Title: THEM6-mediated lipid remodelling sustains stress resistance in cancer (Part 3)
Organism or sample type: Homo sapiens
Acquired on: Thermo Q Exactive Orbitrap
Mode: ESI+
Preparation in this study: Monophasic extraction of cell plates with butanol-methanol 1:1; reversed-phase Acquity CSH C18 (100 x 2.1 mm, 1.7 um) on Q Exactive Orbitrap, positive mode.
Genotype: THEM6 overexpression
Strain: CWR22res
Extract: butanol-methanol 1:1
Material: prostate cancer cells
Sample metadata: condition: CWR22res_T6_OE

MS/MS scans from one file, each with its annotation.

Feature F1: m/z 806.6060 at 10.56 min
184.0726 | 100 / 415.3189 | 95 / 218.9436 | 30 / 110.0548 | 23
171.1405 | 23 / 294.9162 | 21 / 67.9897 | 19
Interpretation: The ion is C47H85NO7P+. Likely class: Glycerophospholipids. (p = 0.94).
Annotated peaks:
415.3189 = C27H43O3+
184.0726 = C5H15NO4P+
67.9897 = C3O2+•

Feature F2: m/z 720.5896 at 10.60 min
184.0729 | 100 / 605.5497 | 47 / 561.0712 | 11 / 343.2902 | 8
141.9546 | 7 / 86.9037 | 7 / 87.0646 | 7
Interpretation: Level 3: PC O-32:0 | C40H82NO7P | [M+H]+. Sum composition; the individual chains are not resolved.
Annotated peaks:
605.5497 = C39H73O4+
184.0729 = C5H15NO4P+

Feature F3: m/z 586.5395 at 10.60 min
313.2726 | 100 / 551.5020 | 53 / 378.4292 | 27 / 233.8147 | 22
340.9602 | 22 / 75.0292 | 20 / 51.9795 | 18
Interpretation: DG 16:0_16:0, C35H68O5, [M+NH4]+; diacylglycerol by its class-specific fragments. Branching and the place of the chain on the backbone are not determined.
Annotated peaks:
551.5020 = C35H67O4+ (H2O + NH3 lost)
313.2726 = C19H37O3+

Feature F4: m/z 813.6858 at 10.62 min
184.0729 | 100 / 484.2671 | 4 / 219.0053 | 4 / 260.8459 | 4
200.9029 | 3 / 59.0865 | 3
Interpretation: Lipid: SM 42:2;O2 (C47H93N2O6P, [M+H]+). Sum composition; the individual chains are not resolved.
Annotated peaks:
184.0729 = C5H15NO4P+

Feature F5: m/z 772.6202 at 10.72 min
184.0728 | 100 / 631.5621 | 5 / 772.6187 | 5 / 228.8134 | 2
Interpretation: Lipid: PC O-36:2 (C44H86NO7P, [M+H]+). Sum composition; the individual chains are not resolved.
Annotated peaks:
772.6187 = C44H87NO7P+ (precursor)
631.5621 = C41H75O4+
184.0728 = C5H15NO4P+

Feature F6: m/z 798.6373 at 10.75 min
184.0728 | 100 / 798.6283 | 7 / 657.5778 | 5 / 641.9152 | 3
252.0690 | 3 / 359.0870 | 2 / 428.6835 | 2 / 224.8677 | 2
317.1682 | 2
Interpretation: Lipid: PC O-38:3 (C46H88NO7P, [M+H]+). Only the total of carbons and double bonds is known.
Annotated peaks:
798.6283 = C46H89NO7P+ (precursor)
657.5778 = C43H77O4+
184.0728 = C5H15NO4P+

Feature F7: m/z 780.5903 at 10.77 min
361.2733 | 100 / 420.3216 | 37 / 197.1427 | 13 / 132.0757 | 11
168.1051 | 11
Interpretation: The ion is C45H83NO7P+. Likely class: Glycerophospholipids. (p = 0.95).
Annotated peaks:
420.3216 = C22H47NO4P+
361.2733 = C23H37O3+

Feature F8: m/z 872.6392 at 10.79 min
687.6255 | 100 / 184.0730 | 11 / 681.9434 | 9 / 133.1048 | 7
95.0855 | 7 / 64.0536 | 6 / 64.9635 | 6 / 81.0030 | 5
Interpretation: Level 3: PS 42:2 | C48H90NO10P | [M+H]+.
Annotated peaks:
687.6255 = C45H83O4+
95.0855 = C7H11+

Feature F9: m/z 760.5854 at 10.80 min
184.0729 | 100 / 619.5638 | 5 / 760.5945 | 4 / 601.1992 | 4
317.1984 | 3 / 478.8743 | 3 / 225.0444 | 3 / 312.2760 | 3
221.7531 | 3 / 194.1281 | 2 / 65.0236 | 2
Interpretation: phosphatidylcholine; PC 34:1; C42H82NO8P; [M+H]+.
Annotated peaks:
619.5638 = C40H75O4+
184.0729 = C5H15NO4P+

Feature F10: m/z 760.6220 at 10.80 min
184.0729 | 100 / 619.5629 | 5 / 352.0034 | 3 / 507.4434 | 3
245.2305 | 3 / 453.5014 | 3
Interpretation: ether phosphatidylcholine; PC O-35:1; C43H86NO7P; [M+H]+. Sum composition; the individual chains are not resolved.
Annotated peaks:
619.5629 = C40H75O4+
184.0729 = C5H15NO4P+

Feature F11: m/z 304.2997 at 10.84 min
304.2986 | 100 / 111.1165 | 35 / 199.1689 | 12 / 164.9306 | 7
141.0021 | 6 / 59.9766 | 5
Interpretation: The ion is C21H38N+. (p = 0.92).
Annotated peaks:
304.2986 = C21H38N+ (precursor)
111.1165 = C8H15+

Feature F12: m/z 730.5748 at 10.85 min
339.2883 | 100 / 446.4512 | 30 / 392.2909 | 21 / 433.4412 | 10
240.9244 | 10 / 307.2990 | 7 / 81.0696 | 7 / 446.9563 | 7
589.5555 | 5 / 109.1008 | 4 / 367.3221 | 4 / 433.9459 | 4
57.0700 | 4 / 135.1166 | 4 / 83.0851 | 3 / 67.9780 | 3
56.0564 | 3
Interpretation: The ion is C41H81NO7P+. Likely class: Glycerophospholipids. (p = 1.00).
Annotated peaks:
589.5555 = C39H73O3+
392.2909 = C20H43NO4P+
339.2883 = C21H39O3+
307.2990 = C21H39O+
109.1008 = C8H13+
81.0696 = C6H9+
